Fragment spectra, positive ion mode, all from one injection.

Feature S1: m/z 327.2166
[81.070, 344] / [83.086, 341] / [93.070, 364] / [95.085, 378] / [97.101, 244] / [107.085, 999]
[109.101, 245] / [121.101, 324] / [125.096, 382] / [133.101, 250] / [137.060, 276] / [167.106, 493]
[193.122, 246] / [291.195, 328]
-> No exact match. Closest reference: FA 18:3;O2 ([M+H-H2O]+ 293.2111), shifted by +34.0055 (+H2O2). (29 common, 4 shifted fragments) That gives C18H31O5+. The scaffold is a hypothesis. Eluted at 267 s.
Peak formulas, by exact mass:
193.122 C12H17O2+ (C6H14O3 lost)
167.106 C10H15O2+ (C8H16O3 lost)
133.101 C10H13+ (C8H18O5 lost)
121.101 C9H13+
109.101 C8H13+
107.085 C8H11+
97.101 C7H13+
95.085 C7H11+
93.070 C7H9+
83.086 C6H11+
81.070 C6H9+

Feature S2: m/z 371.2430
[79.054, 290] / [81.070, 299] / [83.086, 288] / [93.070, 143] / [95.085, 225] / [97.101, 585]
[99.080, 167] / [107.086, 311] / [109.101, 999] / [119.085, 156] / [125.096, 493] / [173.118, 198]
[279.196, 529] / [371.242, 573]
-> Composition C20H35O6+; not identified further. This ion alone may not settle the call. (p = 0.98). Eluted at 267 s.
Peak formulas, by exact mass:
371.242 C20H35O6+ precursor
279.196 C17H27O3+ (C3H8O3 lost)
173.118 C9H17O3+ (C11H18O3 lost)
119.085 C9H11+
109.101 C8H13+
107.086 C8H11+
99.080 C6H11O+
97.101 C7H13+
95.085 C7H11+
93.070 C7H9+
83.086 C6H11+
81.070 C6H9+
79.054 C6H7+

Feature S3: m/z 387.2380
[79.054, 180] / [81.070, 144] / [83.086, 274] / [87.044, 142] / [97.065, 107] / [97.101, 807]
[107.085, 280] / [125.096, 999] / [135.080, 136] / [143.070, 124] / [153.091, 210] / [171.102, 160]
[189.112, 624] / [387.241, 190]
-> Likely formula C20H34O7 ([M+H]+, ion C20H35O7+). (p = 0.93). Eluted at 269 s.
Ranked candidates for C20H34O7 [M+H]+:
CCOC(=O)CCCCCCCC(=O)OC(=O)CCCCCCCC(=O)O (in silico) 14%
not listed 86%
Peak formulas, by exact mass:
387.241 C20H35O7+ precursor
189.112 C9H17O4+ (C11H18O3 lost)
171.102 C9H15O3+
153.091 C9H13O2+
143.070 C7H11O3+
107.085 C8H11+
97.101 C7H13+
97.065 C6H9O+
87.044 C4H7O2+
83.086 C6H11+
81.070 C6H9+
79.054 C6H7+

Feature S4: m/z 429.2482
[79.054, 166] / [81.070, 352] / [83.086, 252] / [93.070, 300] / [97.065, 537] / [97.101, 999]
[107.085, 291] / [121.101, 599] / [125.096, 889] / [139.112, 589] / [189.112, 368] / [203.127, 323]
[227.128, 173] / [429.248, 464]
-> Composition C22H37O8+; not identified further. (p = 0.98). Eluted at 270 s.
Peak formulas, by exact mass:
429.248 C22H37O8+ precursor
227.128 C12H19O4+
203.127 C10H19O4+
189.112 C9H17O4+
139.112 C9H15O+
121.101 C9H13+
107.085 C8H11+
97.101 C7H13+
97.065 C6H9O+
93.070 C7H9+
83.086 C6H11+
81.070 C6H9+
79.054 C6H7+

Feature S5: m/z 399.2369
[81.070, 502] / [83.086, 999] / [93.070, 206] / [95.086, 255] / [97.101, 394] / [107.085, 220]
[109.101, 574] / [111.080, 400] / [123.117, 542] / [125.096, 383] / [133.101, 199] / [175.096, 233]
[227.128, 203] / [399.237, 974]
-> Composition C21H35O7+; not identified further. This ion alone may not settle the call. (p = 0.92). Eluted at 270 s.
Peak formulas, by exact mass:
399.237 C21H35O7+ precursor
227.128 C12H19O4+ (C9H16O3 lost)
175.096 C8H15O4+
133.101 C10H13+
123.117 C9H15+
111.080 C7H11O+
109.101 C8H13+
107.085 C8H11+
97.101 C7H13+
95.086 C7H11+
93.070 C7H9+
83.086 C6H11+
81.070 C6H9+

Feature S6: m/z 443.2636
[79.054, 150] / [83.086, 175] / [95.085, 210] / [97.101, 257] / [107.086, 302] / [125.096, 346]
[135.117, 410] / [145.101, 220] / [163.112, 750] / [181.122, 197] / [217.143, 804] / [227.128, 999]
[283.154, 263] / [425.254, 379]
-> Composition C23H39O8+; not identified further. (p = 0.98). Eluted at 272 s.
Peak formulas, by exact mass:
425.254 C23H37O7+ (H2O lost)
283.154 C15H23O5+ (C8H16O3 lost)
227.128 C12H19O4+
217.143 C11H21O4+
181.122 C11H17O2+
163.112 C11H15O+
145.101 C11H13+
135.117 C10H15+
107.086 C8H11+
97.101 C7H13+
95.085 C7H11+
83.086 C6H11+
79.054 C6H7+

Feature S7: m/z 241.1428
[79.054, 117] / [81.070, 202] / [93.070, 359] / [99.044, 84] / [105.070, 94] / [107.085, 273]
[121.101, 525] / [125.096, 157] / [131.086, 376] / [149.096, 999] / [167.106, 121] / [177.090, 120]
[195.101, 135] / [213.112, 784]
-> Composition C13H21O4+; not identified further. Possibly formed in the source. (p = 1.00). Eluted at 272 s.
Peak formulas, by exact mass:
213.112 C11H17O4+ (C2H4 lost)
195.101 C11H15O3+ (C2H6O lost)
177.090 C11H13O2+ (C2H8O2 lost)
167.106 C10H15O2+ (C3H6O2 lost)
149.096 C10H13O+ (C3H8O3 lost)
131.086 C10H11+ (C3H10O4 lost)
121.101 C9H13+ (C4H8O4 lost)
107.085 C8H11+ (C5H10O4 lost)
105.070 C8H9+ (C5H12O4 lost)
99.044 C5H7O2+ (C8H14O2 lost)
93.070 C7H9+ (C6H12O4 lost)
81.070 C6H9+ (C7H12O4 lost)
79.054 C6H7+ (C7H14O4 lost)

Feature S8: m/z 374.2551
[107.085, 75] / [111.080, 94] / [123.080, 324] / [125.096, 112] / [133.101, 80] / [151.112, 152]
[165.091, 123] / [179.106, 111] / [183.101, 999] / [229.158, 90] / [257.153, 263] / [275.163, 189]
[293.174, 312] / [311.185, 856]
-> Likely formula C19H32O6 ([M+NH4]+, ion C19H36NO6+). (p = 0.92). Eluted at 272 s.
Peak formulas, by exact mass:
311.185 C17H27O5+ (C2H9NO lost)
293.174 C17H25O4+ (C2H11NO2 lost)
275.163 C17H23O3+ (C2H13NO3 lost)
257.153 C17H21O2+ (C2H15NO4 lost)
229.158 C16H21O+ (C3H15NO5 lost)
183.101 C10H15O3+ (C9H21NO3 lost)
179.106 C11H15O2+ (C8H21NO4 lost)
165.091 C10H13O2+
151.112 C10H15O+
133.101 C10H13+
111.080 C7H11O+
107.085 C8H11+

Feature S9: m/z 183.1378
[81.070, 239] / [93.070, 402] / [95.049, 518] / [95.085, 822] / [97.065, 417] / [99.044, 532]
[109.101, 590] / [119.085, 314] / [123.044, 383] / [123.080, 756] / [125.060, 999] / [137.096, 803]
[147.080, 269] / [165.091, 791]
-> Composition C11H19O2+; not identified further. (p = 0.99). Eluted at 274 s.
Peak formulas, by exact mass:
137.096 C9H13O+ (C2H6O lost)
125.060 C7H9O2+ (C4H10 lost)
119.085 C9H11+ (C2H8O2 lost)
109.101 C8H13+ (C3H6O2 lost)
99.044 C5H7O2+ (C6H12 lost)
97.065 C6H9O+ (C5H10O lost)
95.085 C7H11+ (C4H8O2 lost)
95.049 C6H7O+ (C5H12O lost)
93.070 C7H9+ (C4H10O2 lost)
81.070 C6H9+ (C5H10O2 lost)

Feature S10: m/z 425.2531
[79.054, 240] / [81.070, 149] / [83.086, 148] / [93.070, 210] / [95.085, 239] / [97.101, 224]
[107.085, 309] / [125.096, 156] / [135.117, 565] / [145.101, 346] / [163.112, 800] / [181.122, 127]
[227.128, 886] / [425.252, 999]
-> Tentative composition C23H37O7+. (p = 0.81). Eluted at 275 s.
Peak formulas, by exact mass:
425.252 C23H37O7+ precursor
227.128 C12H19O4+ (C11H18O3 lost)
181.122 C11H17O2+
163.112 C11H15O+
145.101 C11H13+
135.117 C10H15+
107.085 C8H11+
97.101 C7H13+
95.085 C7H11+
93.070 C7H9+
83.086 C6H11+
81.070 C6H9+
79.054 C6H7+

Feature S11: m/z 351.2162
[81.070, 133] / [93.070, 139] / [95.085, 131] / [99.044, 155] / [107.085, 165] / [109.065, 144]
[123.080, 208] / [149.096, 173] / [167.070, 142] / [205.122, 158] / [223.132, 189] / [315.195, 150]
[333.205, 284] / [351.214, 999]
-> Not annotated. Eluted at 277 s.

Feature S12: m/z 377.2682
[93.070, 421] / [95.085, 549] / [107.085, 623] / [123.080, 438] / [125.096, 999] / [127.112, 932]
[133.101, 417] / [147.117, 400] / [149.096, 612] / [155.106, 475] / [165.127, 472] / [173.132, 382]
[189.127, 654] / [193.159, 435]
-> Level 4: C23H37O4+. Eluted at 278 s.
Peak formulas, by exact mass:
193.159 C13H21O+ (C10H16O3 lost)
189.127 C13H17O+ (C10H20O3 lost)
173.132 C13H17+
165.127 C11H17O+
155.106 C9H15O2+
149.096 C10H13O+
147.117 C11H15+
133.101 C10H13+
127.112 C8H15O+
107.085 C8H11+
95.085 C7H11+
93.070 C7H9+

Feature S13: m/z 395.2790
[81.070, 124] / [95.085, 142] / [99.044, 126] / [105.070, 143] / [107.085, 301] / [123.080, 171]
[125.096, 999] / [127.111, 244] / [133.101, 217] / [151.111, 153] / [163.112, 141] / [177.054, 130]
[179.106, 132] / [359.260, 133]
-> Composition C23H39O5+; not identified further. (p = 0.98). Eluted at 278 s.
Peak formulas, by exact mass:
179.106 C11H15O2+
177.054 C10H9O3+
163.112 C11H15O+
151.111 C10H15O+
133.101 C10H13+
127.111 C8H15O+
107.085 C8H11+
105.070 C8H9+
99.044 C5H7O2+
95.085 C7H11+
81.070 C6H9+

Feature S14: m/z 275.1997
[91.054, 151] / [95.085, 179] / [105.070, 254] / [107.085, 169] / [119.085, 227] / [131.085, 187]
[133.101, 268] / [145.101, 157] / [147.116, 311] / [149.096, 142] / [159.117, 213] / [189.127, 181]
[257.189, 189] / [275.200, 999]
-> Composition C18H27O2+; not identified further. Class: Fatty Acyls. (p = 1.00). Eluted at 279 s.
Peak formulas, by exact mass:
275.200 C18H27O2+ precursor
257.189 C18H25O+ (H2O lost)
189.127 C13H17O+ (C5H10O lost)
159.117 C12H15+ (C6H12O2 lost)
149.096 C10H13O+ (C8H14O lost)
147.116 C11H15+ (C7H12O2 lost)
145.101 C11H13+ (C7H14O2 lost)
133.101 C10H13+ (C8H14O2 lost)
131.085 C10H11+ (C8H16O2 lost)
119.085 C9H11+ (C9H16O2 lost)
107.085 C8H11+ (C10H16O2 lost)
105.070 C8H9+ (C10H18O2 lost)
95.085 C7H11+ (C11H16O2 lost)
91.054 C7H7+ (C11H20O2 lost)

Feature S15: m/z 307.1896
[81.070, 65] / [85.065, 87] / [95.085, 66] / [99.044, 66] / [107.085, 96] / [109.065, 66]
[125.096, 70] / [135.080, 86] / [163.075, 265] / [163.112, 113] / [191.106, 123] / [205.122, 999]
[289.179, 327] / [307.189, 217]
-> Composition C18H27O4+; not identified further. (p = 1.00). Eluted at 283 s.
Peak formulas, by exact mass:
307.189 C18H27O4+ precursor
289.179 C18H25O3+ (H2O lost)
205.122 C13H17O2+ (C5H10O2 lost)
191.106 C12H15O2+ (C6H12O2 lost)
163.112 C11H15O+ (C7H12O3 lost)
163.075 C10H11O2+ (C8H16O2 lost)
109.065 C7H9O+ (C11H18O3 lost)
107.085 C8H11+
99.044 C5H7O2+
95.085 C7H11+
85.065 C5H9O+
81.070 C6H9+

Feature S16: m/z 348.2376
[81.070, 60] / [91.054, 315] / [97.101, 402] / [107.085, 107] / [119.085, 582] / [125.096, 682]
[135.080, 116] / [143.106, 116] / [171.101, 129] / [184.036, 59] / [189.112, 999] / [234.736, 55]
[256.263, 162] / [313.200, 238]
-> Composition C17H34NO6+; not identified further. Class: Fatty Acyls. (p = 1.00). Eluted at 283 s.
Peak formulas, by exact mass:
313.200 C17H29O5+ (H2O + NH3 lost)
189.112 C9H17O4+ (C8H17NO2 lost)
171.101 C9H15O3+ (C8H19NO3 lost)
143.106 C8H15O2+
119.085 C9H11+
107.085 C8H11+
97.101 C7H13+
91.054 C7H7+
81.070 C6H9+

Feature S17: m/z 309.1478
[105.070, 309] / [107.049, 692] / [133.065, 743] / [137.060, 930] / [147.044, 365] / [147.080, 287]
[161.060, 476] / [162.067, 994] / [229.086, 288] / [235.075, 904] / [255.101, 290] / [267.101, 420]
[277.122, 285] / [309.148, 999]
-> Composition C20H21O3+; not identified further. (p = 0.98). Eluted at 288 s.
Peak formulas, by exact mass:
309.148 C20H21O3+ precursor
277.122 C19H17O2+ (CH4O lost)
267.101 C17H15O3+ (C3H6 lost)
255.101 C16H15O3+ (C4H6 lost)
235.075 C16H11O2+ (C4H10O lost)
229.086 C14H13O3+ (C6H8 lost)
162.067 C10H10O2+•
161.060 C10H9O2+ (C10H12O lost)
147.080 C10H11O+ (C10H10O2 lost)
147.044 C9H7O2+ (C11H14O lost)
137.060 C8H9O2+ (C12H12O lost)
133.065 C9H9O+ (C11H12O2 lost)
107.049 C7H7O+
105.070 C8H9+

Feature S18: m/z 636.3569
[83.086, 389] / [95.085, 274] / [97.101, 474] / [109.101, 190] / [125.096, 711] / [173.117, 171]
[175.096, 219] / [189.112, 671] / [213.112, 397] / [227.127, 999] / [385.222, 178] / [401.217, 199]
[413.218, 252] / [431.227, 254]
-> Likely formula C30H50O13 ([M+NH4]+, ion C30H54NO13+). (p = 0.98). Eluted at 288 s.
Peak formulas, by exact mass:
431.227 C21H35O9+
413.218 C21H33O8+
401.217 C20H33O8+
385.222 C20H33O7+
227.127 C12H19O4+
213.112 C11H17O4+
189.112 C9H17O4+
175.096 C8H15O4+
173.117 C9H17O3+
109.101 C8H13+
97.101 C7H13+
95.085 C7H11+
83.086 C6H11+

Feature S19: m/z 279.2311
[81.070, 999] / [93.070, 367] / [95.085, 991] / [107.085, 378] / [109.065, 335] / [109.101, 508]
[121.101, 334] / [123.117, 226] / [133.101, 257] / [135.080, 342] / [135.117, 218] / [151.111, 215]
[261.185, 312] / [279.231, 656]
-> Composition C18H31O2+; not identified further. (p = 1.00). Eluted at 289 s.
Peak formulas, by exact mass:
279.231 C18H31O2+ precursor
151.111 C10H15O+ (C8H16O lost)
135.117 C10H15+ (C8H16O2 lost)
133.101 C10H13+ (C8H18O2 lost)
123.117 C9H15+ (C9H16O2 lost)
121.101 C9H13+ (C9H18O2 lost)
109.101 C8H13+ (C10H18O2 lost)
109.065 C7H9O+ (C11H22O lost)
107.085 C8H11+ (C10H20O2 lost)
95.085 C7H11+ (C11H20O2 lost)
93.070 C7H9+ (C11H22O2 lost)
81.070 C6H9+ (C12H22O2 lost)

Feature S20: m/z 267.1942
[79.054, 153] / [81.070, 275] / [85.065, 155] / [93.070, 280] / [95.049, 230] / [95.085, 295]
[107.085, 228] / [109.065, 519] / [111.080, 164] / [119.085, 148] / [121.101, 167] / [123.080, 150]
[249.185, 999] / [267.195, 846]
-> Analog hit: FA 18:2;O3 | [M+H-2H2O]+ | delta -26.0157 | -C2H2. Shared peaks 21, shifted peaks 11. That gives C16H27O3+. The scaffold is a hypothesis. Eluted at 290 s.
Peak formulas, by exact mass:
267.195 C16H27O3+ precursor
249.185 C16H25O2+ (H2O lost)
121.101 C9H13+ (C7H14O3 lost)
119.085 C9H11+ (C7H16O3 lost)
111.080 C7H11O+ (C9H16O2 lost)
109.065 C7H9O+ (C9H18O2 lost)
107.085 C8H11+ (C8H16O3 lost)
95.085 C7H11+ (C9H16O3 lost)
95.049 C6H7O+ (C10H20O2 lost)
93.070 C7H9+ (C9H18O3 lost)
81.070 C6H9+ (C10H18O3 lost)
79.054 C6H7+ (C10H20O3 lost)

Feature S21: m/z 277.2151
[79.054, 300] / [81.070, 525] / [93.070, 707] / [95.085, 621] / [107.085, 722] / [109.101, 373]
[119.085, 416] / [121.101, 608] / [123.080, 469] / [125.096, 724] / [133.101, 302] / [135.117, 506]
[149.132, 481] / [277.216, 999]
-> Composition C18H29O2+; not identified further. Class: Prenol lipids. (p = 1.00). Eluted at 290 s.
Peak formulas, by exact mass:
277.216 C18H29O2+ precursor
149.132 C11H17+ (C7H12O2 lost)
135.117 C10H15+ (C8H14O2 lost)
133.101 C10H13+ (C8H16O2 lost)
121.101 C9H13+ (C9H16O2 lost)
119.085 C9H11+ (C9H18O2 lost)
109.101 C8H13+ (C10H16O2 lost)
107.085 C8H11+ (C10H18O2 lost)
95.085 C7H11+ (C11H18O2 lost)
93.070 C7H9+ (C11H20O2 lost)
81.070 C6H9+ (C12H20O2 lost)
79.054 C6H7+ (C12H22O2 lost)

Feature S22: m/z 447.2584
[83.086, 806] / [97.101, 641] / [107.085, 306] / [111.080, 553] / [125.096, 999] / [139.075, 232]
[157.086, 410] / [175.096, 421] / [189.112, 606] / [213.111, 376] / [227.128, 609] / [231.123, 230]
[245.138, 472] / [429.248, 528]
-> Likely formula C22H38O9 ([M+H]+, ion C22H39O9+). (p = 1.00). Eluted at 294 s.
Peak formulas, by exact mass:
429.248 C22H37O8+ (H2O lost)
245.138 C12H21O5+
231.123 C11H19O5+
227.128 C12H19O4+
213.111 C11H17O4+
189.112 C9H17O4+
175.096 C8H15O4+
157.086 C8H13O3+
139.075 C8H11O2+
111.080 C7H11O+
107.085 C8H11+
97.101 C7H13+
83.086 C6H11+

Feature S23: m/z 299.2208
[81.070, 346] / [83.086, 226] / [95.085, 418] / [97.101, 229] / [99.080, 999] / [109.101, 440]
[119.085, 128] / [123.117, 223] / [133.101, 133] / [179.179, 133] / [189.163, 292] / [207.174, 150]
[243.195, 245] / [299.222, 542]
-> Composition C17H31O4+; not identified further. This ion alone may not settle the call. (p = 0.92). Eluted at 296 s.
Peak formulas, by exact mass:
299.222 C17H31O4+ precursor
243.195 C14H27O3+ (C3H4O lost)
207.174 C14H23O+ (C3H8O3 lost)
189.163 C14H21+ (C3H10O4 lost)
179.179 C13H23+ (C4H8O4 lost)
133.101 C10H13+ (C7H18O4 lost)
123.117 C9H15+ (C8H16O4 lost)
119.085 C9H11+ (C8H20O4 lost)
109.101 C8H13+ (C9H18O4 lost)
99.080 C6H11O+
97.101 C7H13+
95.085 C7H11+
83.086 C6H11+
81.070 C6H9+

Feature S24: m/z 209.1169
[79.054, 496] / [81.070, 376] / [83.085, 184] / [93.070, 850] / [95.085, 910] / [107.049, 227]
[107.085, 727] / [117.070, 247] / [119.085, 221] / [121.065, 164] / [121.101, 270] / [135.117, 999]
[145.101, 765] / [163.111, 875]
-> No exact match. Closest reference: Dihydroactinidiolide, CC1(C)CCCC2(C)OC(=O)C=C12 ([M+H]+ 181.1223), shifted by +27.9949 (+CO). (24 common, 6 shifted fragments) So [M+H]+ of C12H16O3. The link is tentative. Eluted at 297 s.
Peak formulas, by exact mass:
163.111 C11H15O+ (CH2O2 lost)
145.101 C11H13+ (CH2O2 + H2O lost)
135.117 C10H15+ (C2H2O3 lost)
121.101 C9H13+ (C3H4O3 lost)
121.065 C8H9O+ (C4H8O2 lost)
119.085 C9H11+ (C3H6O3 lost)
117.070 C9H9+ (C3H8O3 lost)
107.085 C8H11+ (C4H6O3 lost)
107.049 C7H7O+ (C5H10O2 lost)
95.085 C7H11+ (C5H6O3 lost)
93.070 C7H9+ (C5H8O3 lost)
81.070 C6H9+ (C6H8O3 lost)
79.054 C6H7+ (C6H10O3 lost)

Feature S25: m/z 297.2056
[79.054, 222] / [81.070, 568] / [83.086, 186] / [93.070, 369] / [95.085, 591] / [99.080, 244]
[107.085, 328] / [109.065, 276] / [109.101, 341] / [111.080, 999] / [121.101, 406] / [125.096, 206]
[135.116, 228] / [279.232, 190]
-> Composition C17H29O4+; not identified further. (p = 0.97). Eluted at 298 s.
Peak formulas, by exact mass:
135.116 C10H15+ (C7H14O4 lost)
121.101 C9H13+ (C8H16O4 lost)
111.080 C7H11O+ (C10H18O3 lost)
109.101 C8H13+ (C9H16O4 lost)
109.065 C7H9O+ (C10H20O3 lost)
107.085 C8H11+ (C9H18O4 lost)
99.080 C6H11O+ (C11H18O3 lost)
95.085 C7H11+
93.070 C7H9+
83.086 C6H11+
81.070 C6H9+
79.054 C6H7+

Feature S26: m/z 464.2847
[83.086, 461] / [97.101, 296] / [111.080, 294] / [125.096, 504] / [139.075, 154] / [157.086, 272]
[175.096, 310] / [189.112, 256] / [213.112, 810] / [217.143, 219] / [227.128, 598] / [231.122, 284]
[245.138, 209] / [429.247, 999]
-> Likely formula C22H38O9 ([M+NH4]+, ion C22H42NO9+). Class: Glycerolipids. (p = 1.00). Eluted at 299 s.
Peak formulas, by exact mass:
429.247 C22H37O8+ (H2O + NH3 lost)
245.138 C12H21O5+
231.122 C11H19O5+
227.128 C12H19O4+
217.143 C11H21O4+
213.112 C11H17O4+
189.112 C9H17O4+
175.096 C8H15O4+
157.086 C8H13O3+
139.075 C8H11O2+
111.080 C7H11O+
97.101 C7H13+
83.086 C6H11+

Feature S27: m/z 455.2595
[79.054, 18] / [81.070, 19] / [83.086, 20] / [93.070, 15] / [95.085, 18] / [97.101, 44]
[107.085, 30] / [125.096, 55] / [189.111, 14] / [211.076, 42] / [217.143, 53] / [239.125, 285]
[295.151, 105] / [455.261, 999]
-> Composition C22H40NaO8+; not identified further. This ion alone may not settle the call. (p = 0.91). Eluted at 301 s.
Peak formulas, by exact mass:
455.261 C22H40NaO8+ precursor
295.151 C14H24NaO5+ (C8H16O3 lost)
239.125 C11H20NaO4+
217.143 C11H21O4+
211.076 C14H11O2+
189.111 C9H17O4+
107.085 C8H11+
97.101 C7H13+
95.085 C7H11+
93.070 C7H9+
83.086 C6H11+
81.070 C6H9+
79.054 C6H7+

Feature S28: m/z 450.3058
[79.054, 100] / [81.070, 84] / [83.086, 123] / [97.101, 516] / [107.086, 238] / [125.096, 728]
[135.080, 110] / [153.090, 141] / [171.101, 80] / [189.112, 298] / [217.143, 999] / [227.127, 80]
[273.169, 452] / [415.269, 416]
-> Composition C22H44NO8+; not identified further. (p = 0.98). Eluted at 302 s.
Peak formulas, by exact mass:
415.269 C22H39O7+ (H2O + NH3 lost)
273.169 C14H25O5+ (C8H19NO3 lost)
227.127 C12H19O4+
217.143 C11H21O4+
189.112 C9H17O4+
171.101 C9H15O3+
153.090 C9H13O2+
107.086 C8H11+
97.101 C7H13+
83.086 C6H11+
81.070 C6H9+
79.054 C6H7+

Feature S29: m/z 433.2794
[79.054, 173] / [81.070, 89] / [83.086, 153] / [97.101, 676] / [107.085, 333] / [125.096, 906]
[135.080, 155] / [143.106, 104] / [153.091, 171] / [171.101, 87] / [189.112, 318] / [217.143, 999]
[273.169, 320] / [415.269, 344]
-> Tentative composition C22H41O8+. (p = 0.88). Eluted at 302 s.
Peak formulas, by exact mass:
415.269 C22H39O7+ (H2O lost)
273.169 C14H25O5+ (C8H16O3 lost)
217.143 C11H21O4+
189.112 C9H17O4+
171.101 C9H15O3+
153.091 C9H13O2+
143.106 C8H15O2+
107.085 C8H11+
97.101 C7H13+
83.086 C6H11+
81.070 C6H9+
79.054 C6H7+

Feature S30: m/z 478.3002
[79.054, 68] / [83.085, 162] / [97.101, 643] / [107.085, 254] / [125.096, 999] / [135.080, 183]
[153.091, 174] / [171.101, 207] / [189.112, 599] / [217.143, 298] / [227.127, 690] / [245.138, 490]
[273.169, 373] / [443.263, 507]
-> Likely formula C23H40O9 ([M+NH4]+, ion C23H44NO9+). Class: Glycerolipids. (p = 0.99). Eluted at 307 s.
Ranked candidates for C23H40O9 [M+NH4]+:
CCOC(=O)CCCCCCCC(=O)OCC(O)COC(=O)CCCCCCCC(=O)O (in silico) 8%
CCOC(=O)CCCCCCCC(=O)OCC(CO)OC(=O)CCCCCCCC(=O)O (in silico) 6%
CCOC(=O)CCCCCCCC(=O)OC(CO)COC(=O)CCCCCCCC(=O)O (in silico) 3%
not listed 83%
Peak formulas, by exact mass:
443.263 C23H39O8+ (H2O + NH3 lost)
273.169 C14H25O5+
245.138 C12H21O5+
227.127 C12H19O4+
217.143 C11H21O4+
189.112 C9H17O4+
171.101 C9H15O3+
153.091 C9H13O2+
107.085 C8H11+
97.101 C7H13+
83.085 C6H11+
79.054 C6H7+

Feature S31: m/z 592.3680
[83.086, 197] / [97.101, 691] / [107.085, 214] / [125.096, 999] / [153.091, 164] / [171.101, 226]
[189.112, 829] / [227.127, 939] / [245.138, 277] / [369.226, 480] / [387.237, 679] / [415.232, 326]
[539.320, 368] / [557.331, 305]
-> Likely formula C29H50O11 ([M+NH4]+, ion C29H54NO11+). (p = 0.99). Eluted at 308 s.
Peak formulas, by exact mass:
557.331 C29H49O10+ (H2O + NH3 lost)
539.320 C29H47O9+ (2 H2O + NH3 lost)
415.232 C21H35O8+ (C8H19NO3 lost)
387.237 C20H35O7+
369.226 C20H33O6+
245.138 C12H21O5+
227.127 C12H19O4+
189.112 C9H17O4+
171.101 C9H15O3+
153.091 C9H13O2+
107.085 C8H11+
97.101 C7H13+
83.086 C6H11+

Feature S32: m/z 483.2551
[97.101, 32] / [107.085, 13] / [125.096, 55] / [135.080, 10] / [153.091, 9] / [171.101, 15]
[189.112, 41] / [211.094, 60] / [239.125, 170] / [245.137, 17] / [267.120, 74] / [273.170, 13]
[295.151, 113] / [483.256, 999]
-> Likely formula C23H40O9 ([M+Na]+, ion C23H40NaO9+). Class: Glycerolipids. (p = 0.98). Eluted at 309 s.
Ranked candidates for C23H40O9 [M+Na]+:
CCOC(=O)CCCCCCCC(=O)OCC(CO)OC(=O)CCCCCCCC(=O)O (in silico) 7%
CCOC(=O)CCCCCCCC(=O)OCC(O)COC(=O)CCCCCCCC(=O)O (in silico) 3%
not listed 90%
Peak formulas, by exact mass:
483.256 C23H40NaO9+ precursor
295.151 C14H24NaO5+ (C9H16O4 lost)
273.170 C14H25O5+
267.120 C12H20NaO5+
245.137 C12H21O5+
239.125 C11H20NaO4+
211.094 C9H16NaO4+
189.112 C9H17O4+
171.101 C9H15O3+
153.091 C9H13O2+
107.085 C8H11+
97.101 C7H13+

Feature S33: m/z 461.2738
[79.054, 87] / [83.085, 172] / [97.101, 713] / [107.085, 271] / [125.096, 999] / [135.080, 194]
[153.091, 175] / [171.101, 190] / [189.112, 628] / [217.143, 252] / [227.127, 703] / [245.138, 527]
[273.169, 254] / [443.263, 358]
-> Likely formula C23H40O9 ([M+H]+, ion C23H41O9+). Class: Glycerolipids. (p = 1.00). Eluted at 309 s.
Peak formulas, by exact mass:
443.263 C23H39O8+ (H2O lost)
273.169 C14H25O5+ (C9H16O4 lost)
245.138 C12H21O5+
227.127 C12H19O4+
217.143 C11H21O4+
189.112 C9H17O4+
171.101 C9H15O3+
153.091 C9H13O2+
107.085 C8H11+
97.101 C7H13+
83.085 C6H11+
79.054 C6H7+

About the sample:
Source given for the study: Homo sapiens
Mass spectrometer: Q Exactive
Setting: house
Material: surface swab
Extract: ethanol
Data set: Homechem LCMS data
Accession: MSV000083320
